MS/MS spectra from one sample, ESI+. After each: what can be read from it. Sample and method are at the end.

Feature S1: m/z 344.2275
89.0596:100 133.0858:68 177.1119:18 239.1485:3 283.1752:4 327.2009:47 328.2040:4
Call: heptaethylene glycol, OCCOCCOCCOCCOCCOCCOCCO; C14H30O8, [M+NH4]+. No standard was run. RT 2.4 min.
Peaks: 327.2009 C14H31O8+ (loss of NH3) | 177.1119 C8H17O4+ (piece *CCOCCOCCOCCO) | 89.0596 C4H9O2+ (piece *CCOCCO)
Structure candidates for C14H30O8 [M+NH4]+, most likely first: heptaethylene glycol, OCCOCCOCCOCCOCCOCCOCCO: 96% | something else: 4%

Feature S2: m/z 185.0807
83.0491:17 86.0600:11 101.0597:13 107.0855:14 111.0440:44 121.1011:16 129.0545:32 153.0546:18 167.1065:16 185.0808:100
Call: Composition C9H13O4+; not identified further. Possibly formed in the source. RT 3.3 min.
Peaks: 185.0808 precursor | 153.0546 C8H9O3+ (loss of CH4O) | 129.0545 C6H9O3+ (loss of C3H4O) | 111.0440 C6H7O2+ (loss of C3H6O2) | 107.0855 C8H11+ (loss of CH2O4) | 101.0597 C5H9O2+ (loss of C4H4O2) | 83.0491 C5H7O+

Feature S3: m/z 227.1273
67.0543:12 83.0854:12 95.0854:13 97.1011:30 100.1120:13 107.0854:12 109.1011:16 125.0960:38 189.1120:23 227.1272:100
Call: Composition C12H19O4+; not identified further. RT 5.2 min.
Peaks: 227.1272 precursor | 189.1120 C9H17O4+ (loss of C3H2) | 125.0960 C8H13O+ | 109.1011 C8H13+ | 107.0854 C8H11+ | 97.1011 C7H13+ | 95.0854 C7H11+ | 83.0854 C6H11+ | 67.0543 C5H7+

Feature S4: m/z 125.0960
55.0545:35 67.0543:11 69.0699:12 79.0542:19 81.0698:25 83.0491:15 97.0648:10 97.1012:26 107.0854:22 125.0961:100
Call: Composition C8H13O+; not identified further. RT 3.4 min.
Peaks: 125.0961 precursor | 107.0854 C8H11+ (loss of H2O) | 97.1012 C7H13+ (loss of CO) | 97.0648 C6H9O+ (loss of C2H4) | 83.0491 C5H7O+ (loss of C3H6) | 81.0698 C6H9+ (loss of C2H4O) | 79.0542 C6H7+ (loss of C2H6O) | 69.0699 C5H9+ (loss of C3H4O) | 67.0543 C5H7+ (loss of C3H6O) | 55.0545 C4H7+ (loss of C4H6O)

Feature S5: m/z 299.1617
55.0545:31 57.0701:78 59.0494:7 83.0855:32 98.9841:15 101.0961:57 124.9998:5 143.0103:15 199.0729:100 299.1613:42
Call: Putatively Bis(2-butoxyethyl) hydrogen phosphate (C12H27O6P, [M+H]+): C(COP(=O)(O)OCCOCCCC)OCCCC. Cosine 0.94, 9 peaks. RT 4.2 min.
Peaks: 299.1613 precursor | 199.0729 C6H16O5P+ (piece *OP(=O)(O)OCCOCCCC) | 143.0103 C2H8O5P+ | 101.0961 C6H13O+ (piece *CCOCCCC) | 98.9841 H4O4P+ | 83.0855 C6H11+ | 59.0494 C3H7O+ | 57.0701 C4H9+ (piece *CCCC) | 55.0545 C4H7+

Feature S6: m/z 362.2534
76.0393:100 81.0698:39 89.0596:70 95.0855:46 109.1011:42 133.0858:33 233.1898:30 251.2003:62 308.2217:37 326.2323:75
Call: Ion C18H36NO6+, likely [M+H]+ of C18H35NO6; structure open. Class: Carboxylic acids and derivatives. RT 3.6 min.
Peaks: 326.2323 C18H32NO4+ (loss of 2 H2O) | 308.2217 C18H30NO3+ (loss of 3 H2O) | 251.2003 C16H27O2+ | 233.1898 C16H25O+ | 109.1011 C8H13+ | 95.0855 C7H11+ | 89.0596 C4H9O2+ | 81.0698 C6H9+ | 76.0393 C2H6NO2+
Structure candidates for C18H35NO6 [M+H]+, most likely first: O=C(O)CNC(=O)CCCCCCCC(O)C(O)CCCCCCO (in silico): 16% | something else: 84%

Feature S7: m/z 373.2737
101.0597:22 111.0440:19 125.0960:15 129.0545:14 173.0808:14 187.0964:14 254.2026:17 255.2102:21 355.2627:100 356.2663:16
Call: Composition C24H37O3+; not identified further. Class: Steroids and steroid derivatives. RT 5.3 min.
Peaks: 355.2627 C24H35O2+ (loss of H2O) | 255.2102 C19H27+ | 254.2026 C19H26+• | 129.0545 C6H9O3+ | 125.0960 C8H13O+ | 111.0440 C6H7O2+ | 101.0597 C5H9O2+

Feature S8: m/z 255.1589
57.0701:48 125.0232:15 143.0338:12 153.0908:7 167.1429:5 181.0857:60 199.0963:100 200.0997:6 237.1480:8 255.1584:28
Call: Composition C14H23O4+; not identified further. RT 5.2 min.
Peaks: 255.1584 precursor | 237.1480 C14H21O3+ (loss of H2O) | 199.0963 C10H15O4+ (loss of C4H8) | 181.0857 C10H13O3+ (loss of C4H10O) | 167.1429 C11H19O+ (loss of C3H4O3) | 153.0908 C9H13O2+ | 143.0338 C6H7O4+ | 125.0232 C6H5O3+ | 57.0701 C4H9+

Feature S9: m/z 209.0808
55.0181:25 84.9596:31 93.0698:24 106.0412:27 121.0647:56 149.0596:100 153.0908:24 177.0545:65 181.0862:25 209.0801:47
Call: Composition C11H13O4+; not identified further. RT 4.8 min.
Peaks: 209.0801 precursor | 181.0862 C10H13O3+ (loss of CO) | 177.0545 C10H9O3+ (loss of CH4O) | 153.0908 C9H13O2+ (loss of C2O2) | 149.0596 C9H9O2+ (loss of C2H4O2) | 121.0647 C8H9O+ (loss of C3H4O3) | 106.0412 C7H6O+• | 93.0698 C7H9+ | 55.0181 C3H3O+

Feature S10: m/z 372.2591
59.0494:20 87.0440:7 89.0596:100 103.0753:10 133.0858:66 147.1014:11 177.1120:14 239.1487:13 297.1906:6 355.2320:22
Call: Ion C16H38NO8+, likely [M+NH4]+ of C16H34O8; structure open. Class: Organooxygen compounds. RT 3.1 min.
Peaks: 355.2320 C16H35O8+ (loss of NH3) | 297.1906 C13H29O7+ (loss of C3H9NO) | 239.1487 C10H23O6+ | 177.1120 C8H17O4+ | 147.1014 C7H15O3+ | 103.0753 C5H11O2+ | 89.0596 C4H9O2+ | 87.0440 C4H7O2+ | 59.0494 C3H7O+
Structure candidates for C16H34O8 [M+NH4]+, most likely first: COCCOCCOCCOCCOCCOCCOCCOC: 8% | CC(O)COC(C)COCCOCCOCCOCCOCCO (in silico): 6% | OCCCOCCOCCOCCOCCOCCOCCCO: 4% | something else: 82%

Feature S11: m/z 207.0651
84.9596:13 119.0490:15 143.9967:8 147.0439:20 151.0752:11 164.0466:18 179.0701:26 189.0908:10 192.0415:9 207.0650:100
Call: Composition C11H11O4+; not identified further. RT 4.6 min.
Peaks: 207.0650 precursor | 192.0415 C10H8O4+• | 179.0701 C10H11O3+ (loss of CO) | 164.0466 C9H8O3+• | 151.0752 C9H11O2+ (loss of C2O2) | 147.0439 C9H7O2+ (loss of C2H4O2) | 119.0490 C8H7O+ (loss of C3H4O3)

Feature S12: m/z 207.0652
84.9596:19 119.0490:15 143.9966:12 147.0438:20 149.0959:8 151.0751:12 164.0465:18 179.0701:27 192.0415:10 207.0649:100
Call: Ion C11H11O4+, likely [M+H]+ of C11H10O4; structure open. RT 4.4 min.
Peaks: 207.0649 precursor | 192.0415 C10H8O4+• | 179.0701 C10H11O3+ (loss of CO) | 164.0465 C9H8O3+• | 151.0751 C9H11O2+ (loss of C2O2) | 147.0438 C9H7O2+ (loss of C2H4O2) | 119.0490 C8H7O+ (loss of C3H4O3)

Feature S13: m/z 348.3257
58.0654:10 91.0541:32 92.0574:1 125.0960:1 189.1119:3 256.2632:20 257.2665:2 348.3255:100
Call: Composition C23H42NO+; not identified further. RT 5.2 min.
Peaks: 348.3255 precursor | 256.2632 C16H34NO+ (loss of C7H8) | 125.0960 C8H13O+ | 91.0541 C7H7+ | 58.0654 C3H8N+

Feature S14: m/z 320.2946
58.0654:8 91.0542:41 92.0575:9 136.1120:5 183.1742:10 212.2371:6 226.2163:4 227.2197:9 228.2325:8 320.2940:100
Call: Composition C21H38NO+; not identified further. Class: Benzene and substituted derivatives. RT 5.1 min.
Peaks: 320.2940 precursor | 228.2325 C14H30NO+ (loss of C7H8) | 226.2163 C14H28NO+ (loss of C7H10) | 212.2371 C14H30N+ | 183.1742 C12H23O+ | 136.1120 C9H14N+ | 91.0542 C7H7+ | 58.0654 C3H8N+

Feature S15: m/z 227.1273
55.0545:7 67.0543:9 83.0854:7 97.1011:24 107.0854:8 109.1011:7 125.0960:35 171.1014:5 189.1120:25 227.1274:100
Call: Composition C12H19O4+; not identified further. Possibly formed in the source. RT 4.8 min.
Peaks: 227.1274 precursor | 189.1120 C9H17O4+ (loss of C3H2) | 171.1014 C9H15O3+ (loss of C3H4O) | 125.0960 C8H13O+ | 109.1011 C8H13+ | 107.0854 C8H11+ | 97.1011 C7H13+ | 83.0854 C6H11+ | 67.0543 C5H7+ | 55.0545 C4H7+

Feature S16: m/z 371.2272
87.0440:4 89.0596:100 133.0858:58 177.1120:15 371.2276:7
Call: Octaethylene glycol, OCCOCCOCCOCCOCCOCCOCCOCCO; C16H34O9, [M+H]+. No standard was run. Class: Organooxygen compounds. RT 2.7 min.
Peaks: 371.2276 precursor | 177.1120 C8H17O4+ (piece *CCOCCOCCOCCO) | 89.0596 C4H9O2+ (piece *CCOCCO) | 87.0440 C4H7O2+
Structure candidates for C16H34O9 [M+H]+, most likely first: Octaethylene glycol, OCCOCCOCCOCCOCCOCCOCCOCCO: 92% | something else: 8%

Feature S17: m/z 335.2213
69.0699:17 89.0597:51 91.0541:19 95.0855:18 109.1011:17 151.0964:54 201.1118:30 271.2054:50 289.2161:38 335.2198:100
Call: Composition C20H31O4+; not identified further. RT 5.2 min.
Peaks: 335.2198 precursor | 289.2161 C19H29O2+ (loss of CH2O2) | 271.2054 C19H27O+ (loss of CH2O2 + H2O) | 201.1118 C10H17O4+ | 151.0964 C6H15O4+ | 109.1011 C8H13+ | 95.0855 C7H11+ | 91.0541 C7H7+ | 69.0699 C5H9+

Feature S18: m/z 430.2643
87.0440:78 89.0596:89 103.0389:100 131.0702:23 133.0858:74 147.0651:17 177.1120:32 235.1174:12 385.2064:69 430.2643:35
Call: Ion C18H40NO10+, likely [M+NH4]+ of C18H36O10; structure open. RT 2.7 min.
Peaks: 430.2643 precursor | 385.2064 C16H33O10+ (loss of C2H7N) | 235.1174 C10H19O6+ | 177.1120 C8H17O4+ | 147.0651 C6H11O4+ | 131.0702 C6H11O3+ | 103.0389 C4H7O3+ | 89.0596 C4H9O2+ | 87.0440 C4H7O2+
Structure candidates for C18H36O10 [M+NH4]+, most likely first: CCOC(=O)COCCOCCOCCOCCOCCOCCOCCO: 35% | COC(=O)CCOCCOCCOCCOCCOCCOCCOCCO: 13% | something else: 52%

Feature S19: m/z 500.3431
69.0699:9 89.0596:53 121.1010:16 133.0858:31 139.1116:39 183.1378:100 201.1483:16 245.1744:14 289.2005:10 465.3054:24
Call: Ion C23H50NO10+, likely [M+NH4]+ of C23H46O10; structure open. RT 4.4 min.
Peaks: 465.3054 C23H45O9+ (loss of H2O + NH3) | 245.1744 C13H25O4+ | 201.1483 C11H21O3+ | 183.1378 C11H19O2+ | 139.1116 C9H15O+ | 121.1010 C9H13+ | 89.0596 C4H9O2+ | 69.0699 C5H9+

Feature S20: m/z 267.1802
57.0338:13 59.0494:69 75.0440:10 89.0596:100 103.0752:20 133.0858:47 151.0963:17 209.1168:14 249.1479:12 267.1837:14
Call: Ion C12H27O6+, likely [M+H]+ of C12H26O6; structure open. Class: Organooxygen compounds. RT 2.5 min.
Peaks: 151.0963 C6H15O4+ | 103.0752 C5H11O2+ | 89.0596 C4H9O2+ | 75.0440 C3H7O2+ | 59.0494 C3H7O+ | 57.0338 C3H5O+

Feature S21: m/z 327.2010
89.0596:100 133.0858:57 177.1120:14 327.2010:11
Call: Composition C14H31O8+; not identified further. Class: Organooxygen compounds. RT 2.4 min.
Peaks: 327.2010 precursor | 177.1120 C8H17O4+ | 89.0596 C4H9O2+

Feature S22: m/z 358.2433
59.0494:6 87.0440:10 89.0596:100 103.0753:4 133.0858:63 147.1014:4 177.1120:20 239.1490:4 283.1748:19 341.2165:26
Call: Ion C15H36NO8+, likely [M+NH4]+ of C15H32O8; structure open. Class: Organooxygen compounds. RT 2.8 min.
Peaks: 341.2165 C15H33O8+ (loss of NH3) | 283.1748 C12H27O7+ (loss of C3H9NO) | 239.1490 C10H23O6+ | 177.1120 C8H17O4+ | 147.1014 C7H15O3+ | 103.0753 C5H11O2+ | 89.0596 C4H9O2+ | 87.0440 C4H7O2+ | 59.0494 C3H7O+
Structure candidates for C15H32O8 [M+NH4]+, most likely first: COCCOCCOCCOCCOCCOCCOCCO: 30% | OCCCOCCOCCOCCOCCOCCOCCO: 19% | CC(O)COCCOCCOCCOCCOCCOCCO: 17% | CC(CO)OCCOCCOCCOCCOCCOCCO (in silico): 3% | something else: 31%

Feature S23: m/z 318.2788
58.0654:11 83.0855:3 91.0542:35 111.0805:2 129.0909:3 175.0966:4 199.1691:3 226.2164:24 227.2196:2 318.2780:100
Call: Ion C21H36NO+, likely [M]+ of C21H36NO; structure open. Class: Benzene and substituted derivatives. RT 4.9 min.
Peaks: 318.2780 precursor | 226.2164 C14H28NO+ (loss of C7H8) | 111.0805 C7H11O+ | 91.0542 C7H7+ | 83.0855 C6H11+ | 58.0654 C3H8N+
Structure candidates for C21H36NO [M]+, most likely first: CC(=O)CCCCCCCCCC[N+](C)(C)Cc1ccccc1 (in silico): 23% | something else: 77%

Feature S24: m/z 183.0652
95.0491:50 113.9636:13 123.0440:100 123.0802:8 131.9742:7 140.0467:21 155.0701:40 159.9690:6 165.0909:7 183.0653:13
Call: Ion C9H11O4+, likely [M+H]+ of C9H10O4; structure open. RT 2.9 min.
Peaks: 183.0653 precursor | 155.0701 C8H11O3+ (loss of CO) | 140.0467 C7H8O3+• | 123.0440 C7H7O2+ (loss of C2H4O2) | 95.0491 C6H7O+ (loss of C3H4O3)
Structure candidates for C9H10O4 [M+H]+, most likely first: Syringaldehyde, COc1cc(C=O)cc(OC)c1O: 28% | 5-hydroxy-2,4-dimethoxybenzaldehyde, COc1cc(OC)c(C=O)cc1O: 3% | 4-hydroxy-2,5-dimethoxybenzaldehyde, COc1cc(C=O)c(OC)cc1O: 3% | something else: 66%

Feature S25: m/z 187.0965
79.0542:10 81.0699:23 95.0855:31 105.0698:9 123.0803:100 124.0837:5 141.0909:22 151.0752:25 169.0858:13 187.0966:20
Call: Ion C9H15O4+, likely [M+H]+ of C9H14O4; structure open. RT 2.5 min.
Peaks: 187.0966 precursor | 169.0858 C9H13O3+ (loss of H2O) | 151.0752 C9H11O2+ (loss of 2 H2O) | 141.0909 C8H13O2+ (loss of CH2O2) | 123.0803 C8H11O+ (loss of CH2O2 + H2O) | 105.0698 C8H9+ (loss of CH6O4) | 95.0855 C7H11+ (loss of C2H4O4) | 81.0699 C6H9+ | 79.0542 C6H7+

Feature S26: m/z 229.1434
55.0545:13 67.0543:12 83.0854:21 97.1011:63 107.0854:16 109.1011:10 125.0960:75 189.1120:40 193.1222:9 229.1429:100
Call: Composition C12H21O4+; not identified further. RT 3.9 min.
Peaks: 229.1429 precursor | 193.1222 C12H17O2+ (loss of 2 H2O) | 189.1120 C9H17O4+ (loss of C3H4) | 125.0960 C8H13O+ | 109.1011 C8H13+ | 107.0854 C8H11+ | 97.1011 C7H13+ | 83.0854 C6H11+ | 67.0543 C5H7+ | 55.0545 C4H7+
Structure candidates for C12H20O4 [M+H]+, most likely first: 1,5-dioxacyclotetradecane-6,14-dione, O=C1CCCCCCCC(=O)OCCCO1: 38% | 2-methyl-1,4-dioxacyclotridecane-5,13-dione, CC1COC(=O)CCCCCCCC(=O)O1: 12% | something else: 50%

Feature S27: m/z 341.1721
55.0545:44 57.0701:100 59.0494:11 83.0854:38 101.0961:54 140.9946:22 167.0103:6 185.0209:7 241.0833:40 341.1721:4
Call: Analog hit: Bis(2-butoxyethyl) hydrogen phosphate | CCCCOCCOP(=O)(O)OCCOCCCC | [M+H]+ | delta +42.0106 | +C2H2O. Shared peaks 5, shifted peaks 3. Formula C14H29O7P, [M+H]+. The link is tentative. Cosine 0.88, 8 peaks. RT 4.7 min.
Peaks: 341.1721 precursor | 241.0833 C8H18O6P+ | 185.0209 C4H10O6P+ | 140.9946 C2H6O5P+ | 101.0961 C6H13O+ | 83.0854 C6H11+ | 59.0494 C3H7O+ | 57.0701 C4H9+ | 55.0545 C4H7+

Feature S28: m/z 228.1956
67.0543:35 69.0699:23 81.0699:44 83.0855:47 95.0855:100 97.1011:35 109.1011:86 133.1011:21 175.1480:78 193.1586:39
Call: Composition C13H26NO2+; not identified further. Class: Fatty Acyls. RT 5.0 min.
Peaks: 193.1586 C13H21O+ (loss of H2O + NH3) | 175.1480 C13H19+ (loss of 2 H2O + NH3) | 109.1011 C8H13+ | 97.1011 C7H13+ | 95.0855 C7H11+ | 83.0855 C6H11+ | 81.0699 C6H9+ | 69.0699 C5H9+ | 67.0543 C5H7+

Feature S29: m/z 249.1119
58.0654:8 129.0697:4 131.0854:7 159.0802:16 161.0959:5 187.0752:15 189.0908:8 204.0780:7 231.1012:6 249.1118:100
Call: Composition C14H17O4+; not identified further. RT 3.2 min.
Peaks: 249.1118 precursor | 231.1012 C14H15O3+ (loss of H2O) | 204.0780 C12H12O3+• | 189.0908 C12H13O2+ (loss of C2H4O2) | 187.0752 C12H11O2+ (loss of C2H6O2) | 161.0959 C11H13O+ (loss of C3H4O3) | 159.0802 C11H11O+ (loss of C3H6O3) | 131.0854 C10H11+ | 129.0697 C10H9+

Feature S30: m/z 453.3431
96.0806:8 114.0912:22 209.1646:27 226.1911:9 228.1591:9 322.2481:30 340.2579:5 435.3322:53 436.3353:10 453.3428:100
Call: Composition C24H45N4O4+; not identified further. Class: Lactams. RT 3.1 min.
Peaks: 453.3428 precursor | 435.3322 C24H43N4O3+ (loss of H2O) | 340.2579 C18H34N3O3+ | 322.2481 C18H32N3O2+ | 228.1591 C12H22NO3+ | 226.1911 C12H24N3O+ | 209.1646 C12H21N2O+ | 114.0912 C6H12NO+ | 96.0806 C6H10N+

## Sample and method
Source given for the study: built environment
Instrument: Q Exactive
Study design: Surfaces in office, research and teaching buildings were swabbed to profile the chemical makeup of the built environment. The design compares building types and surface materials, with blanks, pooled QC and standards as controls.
Method: C18 positive ESI Q Exactive Plus
Setting: research building
Material: linoleum surface swab
Surface location: elevatorFloor
Extract: 50% ethanol
Title: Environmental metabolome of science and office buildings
Tags: built environment
